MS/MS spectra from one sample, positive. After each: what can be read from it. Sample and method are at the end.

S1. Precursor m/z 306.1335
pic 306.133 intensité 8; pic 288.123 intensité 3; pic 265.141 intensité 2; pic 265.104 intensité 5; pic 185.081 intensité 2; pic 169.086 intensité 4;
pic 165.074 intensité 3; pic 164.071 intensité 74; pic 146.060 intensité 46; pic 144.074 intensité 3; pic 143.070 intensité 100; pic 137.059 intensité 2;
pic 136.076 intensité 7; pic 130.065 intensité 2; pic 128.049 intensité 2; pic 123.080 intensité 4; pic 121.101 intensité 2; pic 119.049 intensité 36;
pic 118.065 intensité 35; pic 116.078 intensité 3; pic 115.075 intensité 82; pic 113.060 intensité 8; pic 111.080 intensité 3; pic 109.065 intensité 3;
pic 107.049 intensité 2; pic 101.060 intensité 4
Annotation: Ion C16H20NO5+, likely [M+H]+ of C16H19NO5; structure open. Eluted at 334 s.
Annotated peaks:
- 113.060 = C6H9O2+ loss of C10H11NO3
- 115.075 = C6H11O2+ loss of C10H9NO3
- 118.065 = C8H8N+ loss of C8H12O5
- 119.049 = C8H7O+ loss of C8H13NO4
- 136.076 = C8H10NO+ loss of C8H10O4
- 143.070 = C7H11O3+ loss of C9H9NO2
- 146.060 = C9H8NO+ loss of C7H12O4
- 164.071 = C9H10NO2+ loss of C7H10O3
- 169.086 = C9H13O3+ loss of C7H7NO2
- 306.133 = C16H20NO5+ precursor

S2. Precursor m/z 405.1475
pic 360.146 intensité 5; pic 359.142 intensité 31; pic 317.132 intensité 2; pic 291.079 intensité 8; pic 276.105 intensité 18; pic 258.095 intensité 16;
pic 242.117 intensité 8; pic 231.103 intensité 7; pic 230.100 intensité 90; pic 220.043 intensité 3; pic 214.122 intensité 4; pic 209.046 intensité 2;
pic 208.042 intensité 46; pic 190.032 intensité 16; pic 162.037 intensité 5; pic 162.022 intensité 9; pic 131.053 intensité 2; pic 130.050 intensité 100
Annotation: Ion C20H25N2O5S+, likely [M+H]+ of C20H24N2O5S; structure open. Likely class: Carboxylic acids and derivatives. Eluted at 337 s.
Annotated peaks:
- 130.050 = C5H8NO3+
- 162.022 = C5H8NO3S+
- 162.037 = C9H8NS+
- 190.032 = C10H8NOS+
- 208.042 = C10H10NO2S+ loss of C10H15NO3
- 214.122 = C14H16NO+ loss of C6H9NO4S
- 230.100 = C14H16NS+ loss of C6H9NO5
- 242.117 = C15H16NO2+ loss of C5H9NO3S
- 258.095 = C15H16NOS+ loss of C5H9NO4
- 276.105 = C15H18NO2S+ loss of C5H7NO3
- 291.079 = C14H15N2O3S+ loss of C6H10O2
- 359.142 = C19H23N2O3S+ loss of CH2O2

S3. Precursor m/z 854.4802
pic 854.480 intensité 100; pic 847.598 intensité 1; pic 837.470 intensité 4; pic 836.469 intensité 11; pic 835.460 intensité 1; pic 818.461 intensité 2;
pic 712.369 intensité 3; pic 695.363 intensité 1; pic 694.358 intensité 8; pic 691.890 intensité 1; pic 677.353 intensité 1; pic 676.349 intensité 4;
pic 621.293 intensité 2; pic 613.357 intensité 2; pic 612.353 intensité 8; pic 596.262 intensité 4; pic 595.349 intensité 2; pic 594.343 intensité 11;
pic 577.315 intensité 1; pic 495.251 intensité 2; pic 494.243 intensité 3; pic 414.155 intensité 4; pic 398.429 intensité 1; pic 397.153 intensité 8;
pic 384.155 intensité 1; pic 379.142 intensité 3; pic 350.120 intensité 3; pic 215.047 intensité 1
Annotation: No confident match or formula. Eluted at 339 s.

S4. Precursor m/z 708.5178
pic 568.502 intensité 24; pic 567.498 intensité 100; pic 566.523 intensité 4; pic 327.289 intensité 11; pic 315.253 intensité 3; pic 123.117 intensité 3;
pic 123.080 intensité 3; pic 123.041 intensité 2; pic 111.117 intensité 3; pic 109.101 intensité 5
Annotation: Ion formula C37H75NO9P+; adduct and structure open. Likely class: Glycerophospholipids. Eluted at 475 s.
Annotated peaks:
- 109.101 = C8H13+
- 327.289 = C20H39O3+
- 567.498 = C35H67O5+ loss of C2H8NO4P

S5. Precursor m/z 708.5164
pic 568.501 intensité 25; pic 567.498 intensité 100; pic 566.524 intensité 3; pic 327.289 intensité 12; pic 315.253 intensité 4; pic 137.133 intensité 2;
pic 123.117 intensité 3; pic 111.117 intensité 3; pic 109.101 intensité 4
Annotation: Ion formula C37H75NO9P+; adduct and structure open. Eluted at 490 s.
Annotated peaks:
- 327.289 = C20H39O3+
- 567.498 = C35H67O5+ loss of C2H8NO4P

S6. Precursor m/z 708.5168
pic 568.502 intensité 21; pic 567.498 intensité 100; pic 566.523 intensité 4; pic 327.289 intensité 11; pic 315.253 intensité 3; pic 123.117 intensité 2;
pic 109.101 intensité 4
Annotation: Ion formula C37H75NO9P+; adduct and structure open. Likely class: Glycerophospholipids. Eluted at 495 s.
Annotated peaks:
- 327.289 = C20H39O3+
- 567.498 = C35H67O5+ loss of C2H8NO4P

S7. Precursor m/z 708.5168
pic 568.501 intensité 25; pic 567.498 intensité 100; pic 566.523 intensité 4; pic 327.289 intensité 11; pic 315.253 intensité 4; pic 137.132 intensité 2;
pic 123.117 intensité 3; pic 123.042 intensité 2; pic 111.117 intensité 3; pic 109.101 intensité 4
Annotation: Ion formula C37H75NO9P+; adduct and structure open. Likely class: Glycerophospholipids. Eluted at 500 s.
Annotated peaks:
- 109.101 = C8H13+
- 327.289 = C20H39O3+
- 567.498 = C35H67O5+ loss of C2H8NO4P

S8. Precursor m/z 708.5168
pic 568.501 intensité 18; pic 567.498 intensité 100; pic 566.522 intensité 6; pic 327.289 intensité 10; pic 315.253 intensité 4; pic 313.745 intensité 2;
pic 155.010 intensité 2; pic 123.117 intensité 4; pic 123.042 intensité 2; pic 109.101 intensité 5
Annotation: Ion formula C37H75NO9P+; adduct and structure open. Likely class: Glycerophospholipids. Eluted at 506 s.
Annotated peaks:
- 109.101 = C8H13+
- 327.289 = C20H39O3+
- 567.498 = C35H67O5+ loss of C2H8NO4P

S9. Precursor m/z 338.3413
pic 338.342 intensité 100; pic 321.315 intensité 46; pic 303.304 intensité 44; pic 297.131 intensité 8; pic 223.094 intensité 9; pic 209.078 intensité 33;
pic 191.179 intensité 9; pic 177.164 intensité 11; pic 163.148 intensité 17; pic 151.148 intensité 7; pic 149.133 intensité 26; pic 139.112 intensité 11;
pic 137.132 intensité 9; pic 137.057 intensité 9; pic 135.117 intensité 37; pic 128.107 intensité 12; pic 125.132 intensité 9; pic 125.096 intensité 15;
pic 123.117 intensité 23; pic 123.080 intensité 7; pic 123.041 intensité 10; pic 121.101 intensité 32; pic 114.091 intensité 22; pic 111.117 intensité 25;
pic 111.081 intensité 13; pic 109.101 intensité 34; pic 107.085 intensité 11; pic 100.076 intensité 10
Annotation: Level 3: C22H43NO | [M+H]+ | FA 22:1 amide or isomer. The chain is known only by its carbons and double bonds. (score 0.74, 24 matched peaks). Eluted at 508 s.
Annotated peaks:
- 100.076 = C5H10NO+
- 107.085 = C8H11+
- 109.101 = C8H13+
- 111.117 = C8H15+
- 114.091 = C6H12NO+
- 121.101 = C9H13+
- 123.117 = C9H15+
- 125.096 = C8H13O+
- 128.107 = C7H14NO+
- 135.117 = C10H15+
- 137.132 = C10H17+
- 139.112 = C9H15O+ loss of C13H29N
- 149.133 = C11H17+ loss of C11H27NO
- 163.148 = C12H19+ loss of C10H25NO
- 177.164 = C13H21+ loss of C9H23NO
- 303.304 = C22H39+ loss of H2O + NH3
- 321.315 = C22H41O+ loss of NH3
- 338.342 = C22H44NO+ precursor

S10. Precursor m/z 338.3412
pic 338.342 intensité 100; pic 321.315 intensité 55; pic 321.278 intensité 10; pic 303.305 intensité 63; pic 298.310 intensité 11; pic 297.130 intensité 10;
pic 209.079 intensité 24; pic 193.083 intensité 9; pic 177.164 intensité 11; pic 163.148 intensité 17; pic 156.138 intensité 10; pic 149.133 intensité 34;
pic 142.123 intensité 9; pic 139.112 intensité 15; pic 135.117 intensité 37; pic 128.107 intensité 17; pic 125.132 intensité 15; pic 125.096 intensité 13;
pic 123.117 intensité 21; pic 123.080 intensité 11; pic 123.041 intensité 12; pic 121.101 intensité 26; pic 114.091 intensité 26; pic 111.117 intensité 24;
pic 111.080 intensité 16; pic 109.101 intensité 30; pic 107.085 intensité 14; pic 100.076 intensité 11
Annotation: Level 3: C22H43NO | [M+H]+ | FA 22:1 amide or isomer. The chain is known only by its carbons and double bonds. Compound class: fatty acid amide. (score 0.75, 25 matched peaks). Eluted at 513 s.
Annotated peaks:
- 100.076 = C5H10NO+
- 107.085 = C8H11+
- 109.101 = C8H13+
- 111.117 = C8H15+
- 114.091 = C6H12NO+
- 121.101 = C9H13+
- 123.117 = C9H15+
- 125.096 = C8H13O+
- 128.107 = C7H14NO+
- 135.117 = C10H15+
- 139.112 = C9H15O+ loss of C13H29N
- 142.123 = C8H16NO+ loss of C14H28
- 149.133 = C11H17+ loss of C11H27NO
- 156.138 = C9H18NO+ loss of C13H26
- 163.148 = C12H19+ loss of C10H25NO
- 177.164 = C13H21+ loss of C9H23NO
- 303.305 = C22H39+ loss of H2O + NH3
- 321.315 = C22H41O+ loss of NH3
- 338.342 = C22H44NO+ precursor

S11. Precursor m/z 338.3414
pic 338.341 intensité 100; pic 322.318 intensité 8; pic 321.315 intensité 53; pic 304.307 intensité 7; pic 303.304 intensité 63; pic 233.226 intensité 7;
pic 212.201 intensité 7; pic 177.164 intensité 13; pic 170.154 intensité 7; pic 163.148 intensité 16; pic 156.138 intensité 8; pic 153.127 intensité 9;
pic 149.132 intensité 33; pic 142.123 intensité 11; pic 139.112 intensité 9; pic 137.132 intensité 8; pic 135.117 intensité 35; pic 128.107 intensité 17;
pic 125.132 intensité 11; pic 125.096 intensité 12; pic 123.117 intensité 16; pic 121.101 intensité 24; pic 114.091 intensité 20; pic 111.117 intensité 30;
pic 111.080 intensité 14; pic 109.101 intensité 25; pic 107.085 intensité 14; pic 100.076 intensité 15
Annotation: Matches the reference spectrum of FA 22:1 amide: C22H43NO, ion [M+H]+. The chain is known only by its carbons and double bonds. (fatty acid amide). Eluted at 532 s.
Annotated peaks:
- 109.101 = C8H13+
- 111.117 = C8H15+
- 114.091 = C6H12NO+
- 121.101 = C9H13+
- 123.117 = C9H15+
- 125.132 = C9H17+
- 128.107 = C7H14NO+
- 135.117 = C10H15+
- 137.132 = C10H17+
- 139.112 = C9H15O+ loss of C13H29N
- 142.123 = C8H16NO+ loss of C14H28
- 149.132 = C11H17+ loss of C11H27NO
- 153.127 = C10H17O+ loss of C12H27N
- 156.138 = C9H18NO+ loss of C13H26
- 163.148 = C12H19+ loss of C10H25NO
- 170.154 = C10H20NO+ loss of C12H24
- 177.164 = C13H21+ loss of C9H23NO
- 212.201 = C13H26NO+ loss of C9H18
- 303.304 = C22H39+ loss of H2O + NH3
- 321.315 = C22H41O+ loss of NH3
- 338.341 = C22H44NO+ precursor

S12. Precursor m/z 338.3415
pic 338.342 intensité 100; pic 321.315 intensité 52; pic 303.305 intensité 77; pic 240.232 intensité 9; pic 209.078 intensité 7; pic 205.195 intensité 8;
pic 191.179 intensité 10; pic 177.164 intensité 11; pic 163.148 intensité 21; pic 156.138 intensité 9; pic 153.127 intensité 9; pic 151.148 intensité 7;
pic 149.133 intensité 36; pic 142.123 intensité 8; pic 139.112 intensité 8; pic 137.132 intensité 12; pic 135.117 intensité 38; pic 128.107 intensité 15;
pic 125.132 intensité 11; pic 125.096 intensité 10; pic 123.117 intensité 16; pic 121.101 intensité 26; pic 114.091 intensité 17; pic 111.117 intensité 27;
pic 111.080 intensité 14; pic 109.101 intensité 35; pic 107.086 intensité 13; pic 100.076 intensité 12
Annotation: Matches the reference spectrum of FA 22:1 amide: C22H43NO, ion [M+H]+. Double-bond position and branching are not determined. Class: fatty acid amide. Eluted at 537 s.
Annotated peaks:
- 109.101 = C8H13+
- 111.117 = C8H15+
- 114.091 = C6H12NO+
- 121.101 = C9H13+
- 123.117 = C9H15+
- 125.132 = C9H17+
- 128.107 = C7H14NO+
- 135.117 = C10H15+
- 137.132 = C10H17+
- 139.112 = C9H15O+ loss of C13H29N
- 142.123 = C8H16NO+ loss of C14H28
- 149.133 = C11H17+ loss of C11H27NO
- 151.148 = C11H19+ loss of C11H25NO
- 153.127 = C10H17O+ loss of C12H27N
- 156.138 = C9H18NO+ loss of C13H26
- 163.148 = C12H19+ loss of C10H25NO
- 177.164 = C13H21+ loss of C9H23NO
- 240.232 = C15H30NO+ loss of C7H14
- 303.305 = C22H39+ loss of H2O + NH3
- 321.315 = C22H41O+ loss of NH3
- 338.342 = C22H44NO+ precursor

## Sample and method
Organism: Streptomyces sp.
Instrument: Q Exactive
Sample: medium: ISP-2 agar; extract: methanol; material: culture extract; time: 14 days; method: C18 reversed phase, positive mode DDA, Q Exactive
Data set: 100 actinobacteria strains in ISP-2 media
